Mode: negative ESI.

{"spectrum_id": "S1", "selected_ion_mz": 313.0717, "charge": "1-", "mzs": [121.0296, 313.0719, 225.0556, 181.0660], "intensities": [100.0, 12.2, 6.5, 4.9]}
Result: Likely formula C17H14O6 ([M-H]-, ion C17H13O6-). CE 27.5.
Assigned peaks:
  313.0719 = C17H13O6- (precursor)
  225.0556 = C14H9O3- loss of C3H4O3
  181.0660 = C13H9O- loss of C4H4O5
  121.0296 = C7H5O2- loss of C10H8O4

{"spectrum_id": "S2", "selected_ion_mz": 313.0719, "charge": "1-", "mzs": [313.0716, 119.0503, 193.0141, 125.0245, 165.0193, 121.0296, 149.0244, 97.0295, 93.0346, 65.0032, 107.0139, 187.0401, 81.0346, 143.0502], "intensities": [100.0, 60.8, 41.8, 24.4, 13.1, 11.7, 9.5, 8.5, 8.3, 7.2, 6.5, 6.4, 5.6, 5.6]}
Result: Ion formula C17H13O6-; adduct and structure open. CE 27.5.
Assigned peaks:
  313.0716 = C17H13O6- (precursor)
  193.0141 = C9H5O5- loss of C8H8O
  187.0401 = C11H7O3- loss of C6H6O3
  165.0193 = C8H5O4- loss of C9H8O2
  149.0244 = C8H5O3- loss of C9H8O3
  143.0502 = C10H7O- loss of C7H6O5
  125.0245 = C6H5O3- loss of C11H8O3
  121.0296 = C7H5O2- loss of C10H8O4
  119.0503 = C8H7O- loss of C9H6O5
  97.0295 = C5H5O2-
  93.0346 = C6H5O-
  81.0346 = C5H5O-
  65.0032 = C4HO-

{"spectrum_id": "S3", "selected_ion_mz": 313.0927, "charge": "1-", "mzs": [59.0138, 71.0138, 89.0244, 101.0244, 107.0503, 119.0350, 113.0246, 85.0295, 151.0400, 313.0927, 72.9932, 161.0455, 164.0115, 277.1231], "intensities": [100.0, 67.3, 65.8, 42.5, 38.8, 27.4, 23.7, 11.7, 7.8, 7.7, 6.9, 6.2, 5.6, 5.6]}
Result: Likely formula C14H18O8 ([M-H]-, ion C14H17O8-). Class: Organooxygen compounds. CE 27.5.
Assigned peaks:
  313.0927 = C14H17O8- (precursor)
  161.0455 = C6H9O5- loss of C8H8O3
  151.0400 = C8H7O3- loss of C6H10O5
  119.0350 = C4H7O4- loss of C10H10O4
  113.0246 = C5H5O3-
  107.0503 = C7H7O-
  101.0244 = C4H5O3-
  89.0244 = C3H5O3-
  85.0295 = C4H5O2-
  72.9932 = C2HO3-
  71.0138 = C3H3O2-
  59.0138 = C2H3O2-
Possible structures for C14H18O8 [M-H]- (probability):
  Mandelic acid O-Glucopyranoside, O=C(O)C(OC1OC(CO)C(O)C(O)C1O)c1ccccc1, p=0.18
  O=C(O)c1ccccc1COC1OC(CO)C(O)C(O)C1O, p=0.03
  none of these, p=0.79

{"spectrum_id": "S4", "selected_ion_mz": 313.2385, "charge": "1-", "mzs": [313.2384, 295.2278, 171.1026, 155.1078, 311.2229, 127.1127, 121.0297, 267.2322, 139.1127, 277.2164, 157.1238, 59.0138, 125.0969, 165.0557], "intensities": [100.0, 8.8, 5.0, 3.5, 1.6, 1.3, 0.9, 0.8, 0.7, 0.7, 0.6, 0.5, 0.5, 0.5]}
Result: Level 3: related to the [M-H]- ion of 9,10-Dihydroxystearic acid, CCCCCCCCC(O)C(O)CCCCCCCC(=O)O, with -H2 (-2.0157 Da). So [M-H]- of C18H34O4. The formula is firmer than the structure. CE 27.5.
Assigned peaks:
  313.2384 = C18H33O4- (precursor)
  295.2278 = C18H31O3- loss of H2O
  171.1026 = C9H15O3- loss of C9H18O
  155.1078 = C9H15O2- loss of C9H18O2
  139.1127 = C9H15O- loss of C9H18O3
  127.1127 = C8H15O- loss of C10H18O3
  125.0969 = C8H13O- loss of C10H20O3

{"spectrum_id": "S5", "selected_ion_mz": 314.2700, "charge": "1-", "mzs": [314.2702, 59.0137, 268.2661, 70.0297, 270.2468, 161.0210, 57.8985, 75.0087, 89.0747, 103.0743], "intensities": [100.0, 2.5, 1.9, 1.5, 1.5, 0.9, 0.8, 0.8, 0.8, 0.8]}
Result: Ion formula C18H36NO3-; adduct and structure open. CE 27.5.
Assigned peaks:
  314.2702 = C18H36NO3- (precursor)
  268.2661 = C17H34NO- loss of CH2O2
  75.0087 = C2H3O3-
  70.0297 = C3H4NO-
  59.0137 = C2H3O2-

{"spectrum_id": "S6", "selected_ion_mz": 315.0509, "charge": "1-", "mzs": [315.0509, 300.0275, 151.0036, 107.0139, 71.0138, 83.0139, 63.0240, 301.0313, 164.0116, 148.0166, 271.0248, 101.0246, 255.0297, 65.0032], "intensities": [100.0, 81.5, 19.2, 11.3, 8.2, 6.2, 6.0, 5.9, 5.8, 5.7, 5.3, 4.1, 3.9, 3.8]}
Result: Isorhamnetin, C16H12O7, [M-H]-, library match (level 2). SMILES COc1cc(-c2oc3cc(O)cc(O)c3c(=O)c2O)ccc1O The isomer Tamarixetin (COc1ccc(-c2oc3cc(O)cc(O)c3c(=O)c2O)cc1O) fits about as well. (Phenylpropanoids and polyketides > Flavonoids). CE 27.5.
Assigned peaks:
  315.0509 = C16H11O7- (precursor)
  300.0275 = C15H8O7-•
  83.0139 = C4H3O2-
  65.0032 = C4HO-
  63.0240 = C5H3-

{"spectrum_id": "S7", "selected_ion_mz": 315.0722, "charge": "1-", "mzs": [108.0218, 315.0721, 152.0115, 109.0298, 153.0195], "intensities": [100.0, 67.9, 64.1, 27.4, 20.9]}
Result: Likely formula C13H16O9 ([M-H]-, ion C13H15O9-). Class: Organooxygen compounds. CE 27.5.
Assigned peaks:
  315.0721 = C13H15O9- (precursor)
  153.0195 = C7H5O4- loss of C6H10O5
  152.0115 = C7H4O4-•
  109.0298 = C6H5O2-
  108.0218 = C6H4O2-•
Possible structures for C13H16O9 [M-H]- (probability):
  gentisic acid 5-O-beta-glucoside, O=C(O)c1cc(OC2OC(CO)C(O)C(O)C2O)ccc1O, p=0.15
  Protocatechuic acid 4-O-beta-glucoside, O=C(O)c1ccc(OC2OC(CO)C(O)C(O)C2O)c(O)c1, p=0.04
  2,3-dihydroxybenzoic acid 3-O-glucoside, O=C(O)c1cccc(OC2OC(CO)C(O)C(O)C2O)c1O, p=0.03
  2,5-dihydroxybenzoic acid 2-O-glucoside, O=C(O)c1cc(O)ccc1OC1OC(CO)C(O)C(O)C1O, p=0.03
  none of these, p=0.75

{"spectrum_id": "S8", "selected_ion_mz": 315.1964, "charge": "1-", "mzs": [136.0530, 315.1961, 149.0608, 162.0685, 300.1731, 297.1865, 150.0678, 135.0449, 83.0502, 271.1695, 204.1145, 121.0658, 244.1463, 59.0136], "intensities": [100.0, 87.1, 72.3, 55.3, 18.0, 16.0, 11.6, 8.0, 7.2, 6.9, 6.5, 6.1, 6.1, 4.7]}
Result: Likely formula C20H28O3 ([M-H]-, ion C20H27O3-). CE 27.5.
Assigned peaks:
  315.1961 = C20H27O3- (precursor)
  300.1731 = C19H24O3-•
  297.1865 = C20H25O2- loss of H2O
  162.0685 = C10H10O2-•
  149.0608 = C9H9O2- loss of C11H18O
  136.0530 = C8H8O2-•
  135.0449 = C8H7O2- loss of C12H20O
  121.0658 = C8H9O- loss of C12H18O2
  83.0502 = C5H7O-
  59.0136 = C2H3O2-

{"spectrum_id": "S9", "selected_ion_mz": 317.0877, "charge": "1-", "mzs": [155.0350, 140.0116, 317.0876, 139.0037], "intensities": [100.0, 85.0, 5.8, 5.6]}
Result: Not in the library, but it fragments like 2-(3-hydroxy-5-methoxyphenoxy)-6-(hydroxymethyl)oxane-3,4,5-triol (COc1cc(O)cc(OC2OC(CO)C(O)C(O)C2O)c1) offset by +15.9949 = +O. That gives C13H18O9 ([M-H]-). Suggests an extra oxygen (hydroxylated or oxidized form). CE 27.5.
Assigned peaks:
  317.0876 = C13H17O9- (precursor)
  155.0350 = C7H7O4- loss of C6H10O5
  140.0116 = C6H4O4-•

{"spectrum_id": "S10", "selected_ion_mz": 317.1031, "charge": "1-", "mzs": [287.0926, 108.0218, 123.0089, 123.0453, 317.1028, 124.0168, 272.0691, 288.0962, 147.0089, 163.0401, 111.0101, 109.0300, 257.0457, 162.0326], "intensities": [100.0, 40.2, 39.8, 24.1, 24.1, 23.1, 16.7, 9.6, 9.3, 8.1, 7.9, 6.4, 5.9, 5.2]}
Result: Likely formula C17H18O6 ([M-H]-, ion C17H17O6-). CE 27.5.
Assigned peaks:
  317.1028 = C17H17O6- (precursor)
  287.0926 = C16H15O5- loss of CH2O
  272.0691 = C15H12O5-•
  257.0457 = C14H9O5- loss of C3H8O
  163.0401 = C9H7O3- loss of C8H10O3
  124.0168 = C6H4O3-•
  123.0453 = C7H7O2- loss of C10H10O4
  109.0300 = C6H5O2-
  108.0218 = C6H4O2-•
Possible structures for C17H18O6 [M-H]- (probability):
  Erone, COc1cc(C(=O)C(CO)Oc2ccccc2OC)ccc1O, p=0.46
  COc1cc(C(=O)C(CO)c2ccc(O)c(OC)c2)ccc1O, p=0.11
  none of these, p=0.43

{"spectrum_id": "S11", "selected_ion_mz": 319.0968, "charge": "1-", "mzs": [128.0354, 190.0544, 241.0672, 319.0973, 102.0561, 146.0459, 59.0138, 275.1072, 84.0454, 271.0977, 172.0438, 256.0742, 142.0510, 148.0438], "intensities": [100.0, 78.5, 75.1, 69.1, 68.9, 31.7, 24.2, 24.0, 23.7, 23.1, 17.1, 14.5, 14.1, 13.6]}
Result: Likely formula C12H20N2O6S ([M-H]-, ion C12H19N2O6S-). Class: Carboxylic acids and derivatives. CE 27.5.
Assigned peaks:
  319.0973 = C12H19N2O6S- (precursor)
  275.1072 = C11H19N2O4S- loss of CO2
  190.0544 = C7H12NO3S- loss of C5H7NO3
  172.0438 = C7H10NO2S- loss of C5H9NO4
  148.0438 = C5H10NO2S- loss of C7H9NO4
  146.0459 = C5H8NO4- loss of C7H11NO2S
  142.0510 = C6H8NO3- loss of C6H11NO3S
  128.0354 = C5H6NO3- loss of C7H13NO3S
  102.0561 = C4H8NO2-
  84.0454 = C4H6NO-
  59.0138 = C2H3O2-
Possible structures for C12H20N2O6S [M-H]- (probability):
  CSCCC(NC(C)=O)C(=O)NC(CCC(=O)O)C(=O)O (in silico), p=0.20
  none of these, p=0.80

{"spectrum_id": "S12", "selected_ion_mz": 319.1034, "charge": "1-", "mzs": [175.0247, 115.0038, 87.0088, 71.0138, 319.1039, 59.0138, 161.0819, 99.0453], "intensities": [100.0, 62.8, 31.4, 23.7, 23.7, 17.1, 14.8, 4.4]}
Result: Ion formula C13H19O9-; adduct and structure open. CE 27.5.
Assigned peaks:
  319.1039 = C13H19O9- (precursor)
  175.0247 = C6H7O6- loss of C7H12O3
  161.0819 = C7H13O4- loss of C6H6O5
  115.0038 = C4H3O4-
  99.0453 = C5H7O2-
  87.0088 = C3H3O3-
  71.0138 = C3H3O2-
  59.0138 = C2H3O2-

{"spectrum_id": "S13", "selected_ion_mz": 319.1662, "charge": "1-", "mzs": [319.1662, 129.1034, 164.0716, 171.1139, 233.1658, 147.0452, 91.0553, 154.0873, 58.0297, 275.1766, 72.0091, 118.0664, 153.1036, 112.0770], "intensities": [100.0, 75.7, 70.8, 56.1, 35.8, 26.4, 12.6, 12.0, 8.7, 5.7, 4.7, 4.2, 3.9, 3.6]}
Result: Ion formula C17H23N2O4-; adduct and structure open. Class: Carboxylic acids and derivatives. CE 27.5.
Assigned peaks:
  319.1662 = C17H23N2O4- (precursor)
  275.1766 = C16H23N2O2- loss of CO2
  233.1658 = C14H21N2O- loss of C3H2O3
  171.1139 = C8H15N2O2- loss of C9H8O2
  164.0716 = C9H10NO2- loss of C8H13NO2
  154.0873 = C8H12NO2- loss of C9H11NO2
  153.1036 = C8H13N2O- loss of C9H10O3
  147.0452 = C9H7O2- loss of C8H16N2O2
  129.1034 = C6H13N2O- loss of C11H10O3
  118.0664 = C8H8N-
  112.0770 = C6H10NO-
  91.0553 = C7H7-
  72.0091 = C2H2NO2-
  58.0297 = C2H4NO-

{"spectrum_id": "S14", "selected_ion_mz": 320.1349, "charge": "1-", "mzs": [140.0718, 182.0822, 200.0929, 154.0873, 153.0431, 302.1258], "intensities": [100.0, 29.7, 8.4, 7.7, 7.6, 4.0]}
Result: Tentative composition C13H22NO8-. CE 27.5.
Assigned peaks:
  302.1258 = C13H20NO7- loss of H2O
  200.0929 = C9H14NO4- loss of C4H8O4
  182.0822 = C9H12NO3- loss of C4H10O5
  154.0873 = C8H12NO2- loss of C5H10O6
  140.0718 = C7H10NO2- loss of C6H12O6

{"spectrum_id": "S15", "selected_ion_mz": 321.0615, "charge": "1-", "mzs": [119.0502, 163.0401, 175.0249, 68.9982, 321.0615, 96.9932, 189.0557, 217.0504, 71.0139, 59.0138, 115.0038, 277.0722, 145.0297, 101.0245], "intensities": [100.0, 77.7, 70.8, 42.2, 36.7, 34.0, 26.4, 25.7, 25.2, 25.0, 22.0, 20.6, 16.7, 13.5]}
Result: Ion formula C15H13O8-; adduct and structure open. Class: Cinnamic acids and derivatives. CE 27.5.
Assigned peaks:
  321.0615 = C15H13O8- (precursor)
  277.0722 = C14H13O6- loss of CO2
  217.0504 = C12H9O4- loss of C3H4O4
  189.0557 = C11H9O3- loss of C4H4O5
  175.0249 = C6H7O6- loss of C9H6O2
  163.0401 = C9H7O3- loss of C6H6O5
  145.0297 = C9H5O2- loss of C6H8O6
  119.0502 = C8H7O-
  115.0038 = C4H3O4-
  101.0245 = C4H5O3-
  96.9932 = C4HO3-
  71.0139 = C3H3O2-
  68.9982 = C3HO2-
  59.0138 = C2H3O2-

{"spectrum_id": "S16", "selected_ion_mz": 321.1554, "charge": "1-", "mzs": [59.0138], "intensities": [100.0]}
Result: Likely formula C14H26O8 ([M-H]-, ion C14H25O8-). CE 27.5.
Assigned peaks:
  59.0138 = C2H3O2-

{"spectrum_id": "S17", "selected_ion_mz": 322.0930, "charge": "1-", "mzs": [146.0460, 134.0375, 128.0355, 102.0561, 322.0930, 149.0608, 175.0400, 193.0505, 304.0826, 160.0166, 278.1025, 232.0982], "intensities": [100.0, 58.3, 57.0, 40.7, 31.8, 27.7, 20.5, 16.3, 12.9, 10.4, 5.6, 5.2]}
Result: Ion formula C15H16NO7-; adduct and structure open. Class: Carboxylic acids and derivatives. CE 27.5.
Assigned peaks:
  322.0930 = C15H16NO7- (precursor)
  304.0826 = C15H14NO6- loss of H2O
  232.0982 = C13H14NO3- loss of C2H2O4
  193.0505 = C10H9O4- loss of C5H7NO3
  175.0400 = C10H7O3- loss of C5H9NO4
  149.0608 = C9H9O2- loss of C6H7NO5
  146.0460 = C5H8NO4- loss of C10H8O3
  134.0375 = C8H6O2-•
  128.0355 = C5H6NO3- loss of C10H10O4
  102.0561 = C4H8NO2-

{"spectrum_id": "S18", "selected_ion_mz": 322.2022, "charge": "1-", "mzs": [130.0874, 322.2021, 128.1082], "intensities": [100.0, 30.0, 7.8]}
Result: Likely formula C18H29NO4 ([M-H]-, ion C18H28NO4-). Class: Carboxylic acids and derivatives. CE 27.5.
Assigned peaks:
  322.2021 = C18H28NO4- (precursor)
  130.0874 = C6H12NO2- loss of C12H16O2
  128.1082 = C7H14NO- loss of C11H14O3
Possible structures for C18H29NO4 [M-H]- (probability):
  JA-L-Ile, CCC=CCC1C(=O)CCC1CC(=O)NC(C(=O)O)C(C)CC, p=0.30
  CCC=CCC1C(=O)CCC1CC(=O)NC(CC(C)C)C(=O)O, p=0.13
  none of these, p=0.57

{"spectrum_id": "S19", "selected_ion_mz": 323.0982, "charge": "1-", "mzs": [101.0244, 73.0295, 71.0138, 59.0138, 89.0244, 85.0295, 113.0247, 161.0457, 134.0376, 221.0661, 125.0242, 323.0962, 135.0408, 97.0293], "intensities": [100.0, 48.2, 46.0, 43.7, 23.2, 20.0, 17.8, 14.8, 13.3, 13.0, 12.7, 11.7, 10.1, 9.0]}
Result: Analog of 4,4-dimethyl-3-[(2S,3R,4S,5S,6R)-3,4,5-trihydroxy-6-(hydroxymethyl)oxan-2-yl]oxyoxolan-2-one (CC1(C)COC(=O)C1OC1OC(CO)C(O)C(O)C1O); mass difference +31.9898, +O2. Ion C12H19O10-, neutral C12H20O10. The link is tentative. CE 27.5.
Assigned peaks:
  323.0962 = C12H19O10- (precursor)
  161.0457 = C6H9O5- loss of C6H10O5
  113.0247 = C5H5O3-
  101.0244 = C4H5O3-
  97.0293 = C5H5O2-
  89.0244 = C3H5O3-
  85.0295 = C4H5O2-
  73.0295 = C3H5O2-
  71.0138 = C3H3O2-
  59.0138 = C2H3O2-

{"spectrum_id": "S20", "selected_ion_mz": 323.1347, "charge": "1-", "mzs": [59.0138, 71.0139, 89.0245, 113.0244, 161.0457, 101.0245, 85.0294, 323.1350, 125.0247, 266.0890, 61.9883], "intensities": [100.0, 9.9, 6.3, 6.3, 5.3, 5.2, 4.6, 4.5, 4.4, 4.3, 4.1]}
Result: Ion formula C13H23O9-; adduct and structure open. CE 27.5.
Assigned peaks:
  323.1350 = C13H23O9- (precursor)
  161.0457 = C6H9O5- loss of C7H14O4
  125.0247 = C6H5O3- loss of C7H18O6
  113.0244 = C5H5O3-
  101.0245 = C4H5O3-
  89.0245 = C3H5O3-
  85.0294 = C4H5O2-
  71.0139 = C3H3O2-
  59.0138 = C2H3O2-

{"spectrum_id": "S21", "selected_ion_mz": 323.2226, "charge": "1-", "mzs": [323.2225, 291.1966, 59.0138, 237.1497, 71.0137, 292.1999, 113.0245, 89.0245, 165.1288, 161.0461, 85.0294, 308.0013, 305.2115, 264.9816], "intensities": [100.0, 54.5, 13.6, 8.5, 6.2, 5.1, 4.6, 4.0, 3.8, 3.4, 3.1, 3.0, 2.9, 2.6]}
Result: Likely formula C19H32O4 ([M-H]-, ion C19H31O4-). CE 27.5.
Assigned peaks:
  323.2225 = C19H31O4- (precursor)
  291.1966 = C18H27O3- loss of CH4O
  237.1497 = C14H21O3- loss of C5H10O
  165.1288 = C11H17O- loss of C8H14O3
  113.0245 = C5H5O3-
  89.0245 = C3H5O3-
  85.0294 = C4H5O2-
  71.0137 = C3H3O2-
  59.0138 = C2H3O2-

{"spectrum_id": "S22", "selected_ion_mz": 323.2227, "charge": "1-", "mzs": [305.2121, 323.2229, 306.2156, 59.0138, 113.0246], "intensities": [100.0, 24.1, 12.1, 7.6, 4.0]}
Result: Likely formula C19H32O4 ([M-H]-, ion C19H31O4-). CE 27.5.
Assigned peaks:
  323.2229 = C19H31O4- (precursor)
  305.2121 = C19H29O3- loss of H2O
  113.0246 = C5H5O3-
  59.0138 = C2H3O2-

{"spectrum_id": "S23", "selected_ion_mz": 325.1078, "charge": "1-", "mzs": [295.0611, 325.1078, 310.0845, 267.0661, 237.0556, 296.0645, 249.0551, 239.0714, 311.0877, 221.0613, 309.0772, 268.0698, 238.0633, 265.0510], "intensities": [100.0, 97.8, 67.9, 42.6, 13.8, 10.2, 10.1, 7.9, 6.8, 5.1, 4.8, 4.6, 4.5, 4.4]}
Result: Likely formula C19H18O5 ([M-H]-, ion C19H17O5-). CE 27.5.
Assigned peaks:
  325.1078 = C19H17O5- (precursor)
  310.0845 = C18H14O5-•
  309.0772 = C18H13O5- loss of CH4
  295.0611 = C17H11O5- loss of C2H6
  267.0661 = C16H11O4- loss of C3H6O
  265.0510 = C16H9O4- loss of C3H8O
  239.0714 = C15H11O3- loss of C4H6O2
  237.0556 = C15H9O3- loss of C4H8O2
  221.0613 = C15H9O2- loss of C4H8O3

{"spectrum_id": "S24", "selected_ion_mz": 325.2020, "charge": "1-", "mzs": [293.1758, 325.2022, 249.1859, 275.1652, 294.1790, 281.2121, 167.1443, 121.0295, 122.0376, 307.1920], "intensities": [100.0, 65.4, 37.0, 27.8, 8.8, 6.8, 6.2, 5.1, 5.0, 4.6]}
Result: Likely formula C18H30O5 ([M-H]-, ion C18H29O5-). CE 27.5.
Assigned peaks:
  325.2022 = C18H29O5- (precursor)
  307.1920 = C18H27O4- loss of H2O
  293.1758 = C17H25O4- loss of CH4O
  281.2121 = C17H29O3- loss of CO2
  275.1652 = C17H23O3- loss of CH6O2
  249.1859 = C16H25O2- loss of C2H4O3
  167.1443 = C11H19O- loss of C7H10O4
  121.0295 = C7H5O2-
Possible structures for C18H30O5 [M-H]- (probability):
  11-(2-methoxy-3,4-dimethyl-5-oxofuran-2-yl)undecanoic acid, COC1(CCCCCCCCCCC(=O)O)OC(=O)C(C)=C1C, p=0.19
  COC(=O)CCCCCCCCCCC1(O)OC(=O)C(C)=C1C, p=0.05
  CCC=C(C)C=CCCCC1(OC)CC(C)C(CC(=O)O)OO1, p=0.03
  none of these, p=0.73

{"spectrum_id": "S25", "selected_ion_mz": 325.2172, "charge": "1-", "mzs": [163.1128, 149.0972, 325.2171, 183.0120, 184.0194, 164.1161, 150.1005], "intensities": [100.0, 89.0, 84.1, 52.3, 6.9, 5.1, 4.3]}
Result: Likely formula C22H30O2 ([M-H]-, ion C22H29O2-). CE 27.5.
Assigned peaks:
  325.2171 = C22H29O2- (precursor)
  163.1128 = C11H15O- loss of C11H14O
  149.0972 = C10H13O- loss of C12H16O
Possible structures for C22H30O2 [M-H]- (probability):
  Cc1cc(Cc2cc(C)cc(C(C)(C)C)c2O)c(O)c(C(C)C)c1, p=0.19
  Cc1cc(Cc2cccc(C(C)(C)C)c2O)c(O)c(C(C)(C)C)c1, p=0.05
  Cc1cc(Cc2cc(C(C)(C)C)ccc2O)c(O)c(C(C)(C)C)c1, p=0.04
  Cc1cc(O)c(C(C)C)cc1Cc1cc(C(C)(C)C)c(O)cc1C, p=0.03
  Cc1cc(C(C)(C)C)cc(Cc2cc(C(C)(C)C)ccc2O)c1O (in silico), p=0.03
  none of these, p=0.66

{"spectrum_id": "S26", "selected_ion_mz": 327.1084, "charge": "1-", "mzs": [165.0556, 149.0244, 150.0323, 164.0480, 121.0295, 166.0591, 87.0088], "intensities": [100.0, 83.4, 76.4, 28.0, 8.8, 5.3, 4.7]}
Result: Likely formula C15H20O8 ([M-H]-, ion C15H19O8-). CE 27.5.
Assigned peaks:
  165.0556 = C9H9O3- loss of C6H10O5
  164.0480 = C9H8O3-•
  150.0323 = C8H6O3-•
  149.0244 = C8H5O3- loss of C7H14O5
  121.0295 = C7H5O2-
  87.0088 = C3H3O3-

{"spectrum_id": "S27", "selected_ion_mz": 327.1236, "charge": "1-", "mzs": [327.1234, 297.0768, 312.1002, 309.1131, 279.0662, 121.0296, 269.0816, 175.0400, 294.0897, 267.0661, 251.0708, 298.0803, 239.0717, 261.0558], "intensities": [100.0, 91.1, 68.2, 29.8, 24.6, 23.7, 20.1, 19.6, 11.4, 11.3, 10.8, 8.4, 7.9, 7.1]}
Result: Likely formula C19H20O5 ([M-H]-, ion C19H19O5-). CE 27.5.
Assigned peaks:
  327.1234 = C19H19O5- (precursor)
  312.1002 = C18H16O5-•
  309.1131 = C19H17O4- loss of H2O
  297.0768 = C17H13O5- loss of C2H6
  294.0897 = C18H14O4-•
  279.0662 = C17H11O4- loss of C2H8O
  267.0661 = C16H11O4- loss of C3H8O
  261.0558 = C17H9O3- loss of C2H10O2
  239.0717 = C15H11O3- loss of C4H8O2
  175.0400 = C10H7O3- loss of C9H12O2
  121.0296 = C7H5O2-

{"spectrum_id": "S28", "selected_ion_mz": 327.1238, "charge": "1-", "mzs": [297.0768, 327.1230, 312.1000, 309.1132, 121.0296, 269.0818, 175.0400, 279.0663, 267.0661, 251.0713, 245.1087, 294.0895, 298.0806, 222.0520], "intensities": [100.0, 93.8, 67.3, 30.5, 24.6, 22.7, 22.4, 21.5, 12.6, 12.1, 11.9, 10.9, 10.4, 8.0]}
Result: Likely formula C19H20O5 ([M-H]-, ion C19H19O5-). CE 27.5.
Assigned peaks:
  327.1230 = C19H19O5- (precursor)
  309.1132 = C19H17O4- loss of H2O
  297.0768 = C17H13O5- loss of C2H6
  279.0663 = C17H11O4- loss of C2H8O
  269.0818 = C16H13O4- loss of C3H6O
  267.0661 = C16H11O4- loss of C3H8O
  251.0713 = C16H11O3- loss of C3H8O2
  175.0400 = C10H7O3- loss of C9H12O2
  121.0296 = C7H5O2-

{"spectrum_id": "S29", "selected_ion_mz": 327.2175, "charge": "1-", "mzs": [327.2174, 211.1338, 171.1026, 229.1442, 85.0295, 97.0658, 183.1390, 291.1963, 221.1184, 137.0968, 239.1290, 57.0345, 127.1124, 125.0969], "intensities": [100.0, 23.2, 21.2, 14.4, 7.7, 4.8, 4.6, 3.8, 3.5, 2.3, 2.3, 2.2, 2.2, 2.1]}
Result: Lipid FA 18:2;O3 (C18H32O5, [M-H]-), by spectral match. The places of the oxygens and of any double bond are not determined. Belongs to fatty acid. CE 27.5.
Assigned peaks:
  327.2174 = C18H31O5- (precursor)
  239.1290 = C13H19O4- loss of C5H12O
  229.1442 = C12H21O4- loss of C6H10O
  211.1338 = C12H19O3- loss of C6H12O2
  183.1390 = C11H19O2- loss of C7H12O3
  171.1026 = C9H15O3- loss of C9H16O2
  127.1124 = C8H15O-
  97.0658 = C6H9O-
  85.0295 = C4H5O2-
  57.0345 = C3H5O-

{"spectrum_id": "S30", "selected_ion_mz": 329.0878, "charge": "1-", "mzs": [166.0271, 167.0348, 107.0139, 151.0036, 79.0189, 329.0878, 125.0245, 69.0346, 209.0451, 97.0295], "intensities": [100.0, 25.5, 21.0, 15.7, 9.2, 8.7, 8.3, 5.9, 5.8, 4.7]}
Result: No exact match. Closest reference: trichocarpin, O=C(OCc1ccccc1)c1cc(O)ccc1OC1OC(CO)C(O)C(O)C1O ([M-H]- 405.1191), shifted by -76.0313 (-C6H4). That gives C14H18O9 ([M-H]-). The formula is firmer than the structure. CE 27.5.
Assigned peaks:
  329.0878 = C14H17O9- (precursor)
  209.0451 = C10H9O5- loss of C4H8O4
  167.0348 = C8H7O4- loss of C6H10O5
  166.0271 = C8H6O4-•
  79.0189 = C5H3O-

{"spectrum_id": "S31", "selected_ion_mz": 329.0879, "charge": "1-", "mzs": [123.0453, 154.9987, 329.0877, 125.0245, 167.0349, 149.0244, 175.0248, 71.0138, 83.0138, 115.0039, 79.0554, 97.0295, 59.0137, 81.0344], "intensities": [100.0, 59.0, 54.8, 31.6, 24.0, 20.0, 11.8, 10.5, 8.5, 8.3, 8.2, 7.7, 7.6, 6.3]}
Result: Likely formula C14H18O9 ([M-H]-, ion C14H17O9-). CE 27.5.
Assigned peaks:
  329.0877 = C14H17O9- (precursor)
  175.0248 = C6H7O6- loss of C8H10O3
  167.0349 = C8H7O4- loss of C6H10O5
  149.0244 = C8H5O3- loss of C6H12O6
  125.0245 = C6H5O3-
  123.0453 = C7H7O2-
  115.0039 = C4H3O4-
  97.0295 = C5H5O2-
  83.0138 = C4H3O2-
  81.0344 = C5H5O-
  79.0554 = C6H7-
  71.0138 = C3H3O2-
  59.0137 = C2H3O2-

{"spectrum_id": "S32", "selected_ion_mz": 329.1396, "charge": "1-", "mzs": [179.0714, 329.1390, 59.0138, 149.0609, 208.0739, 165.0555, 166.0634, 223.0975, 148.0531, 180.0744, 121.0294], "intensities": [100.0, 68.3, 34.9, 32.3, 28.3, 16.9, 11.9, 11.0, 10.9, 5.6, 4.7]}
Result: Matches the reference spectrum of 3-(4-hydroxy-3-methoxyphenyl)propyl 3-(4-hydroxyphenyl)propanoate. Formula C19H22O5, ion [M-H]-, structure COc1cc(CCCOC(=O)CCc2ccc(O)cc2)ccc1O. Compound class: Benzenoids / Phenols. CE 27.5.
Assigned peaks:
  329.1390 = C19H21O5- (precursor)
  223.0975 = C12H15O4- (piece *CC(=O)OCCCc1ccc(O)c(OC)c1)
  208.0739 = C11H12O4-•
  179.0714 = C10H11O3- loss of C9H10O2
  166.0634 = C9H10O3-•
  165.0555 = C9H9O3- (piece *OC(=O)CCc1ccc(O)cc1)
  149.0609 = C9H9O2- loss of C10H12O3
  148.0531 = C9H8O2-•
  121.0294 = C7H5O2- (piece *c1ccc(O)c(OC)c1)
  59.0138 = C2H3O2- acetate or sugar cross-ring ion

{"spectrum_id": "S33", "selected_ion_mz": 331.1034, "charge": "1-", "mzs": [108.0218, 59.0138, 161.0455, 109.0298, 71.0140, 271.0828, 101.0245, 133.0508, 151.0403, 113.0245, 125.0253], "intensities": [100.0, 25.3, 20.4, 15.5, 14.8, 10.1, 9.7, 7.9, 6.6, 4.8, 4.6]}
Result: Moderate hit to Arbutin, OCC1OC(Oc2ccc(O)cc2)C(O)C(O)C1O; C12H16O7 as [M+CH3COO]-. The formula is firmer than the structure. (Organic oxygen compounds / Organooxygen compounds). CE 27.5.
Assigned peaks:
  161.0455 = C6H9O5- loss of C8H10O4
  151.0403 = C8H7O3- loss of C6H12O6
  113.0245 = C5H5O3-
  109.0298 = C6H5O2-
  108.0218 = C6H4O2-•
  101.0245 = C4H5O3-
  71.0140 = C3H3O2-
  59.0138 = C2H3O2-

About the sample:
Species named by the depositors: Arundina graminifolia
Mass spectrometer: Q Exactive
Dataset: Reference metabolome of Arundina graminifolia, several tissues, redundant spectra removed
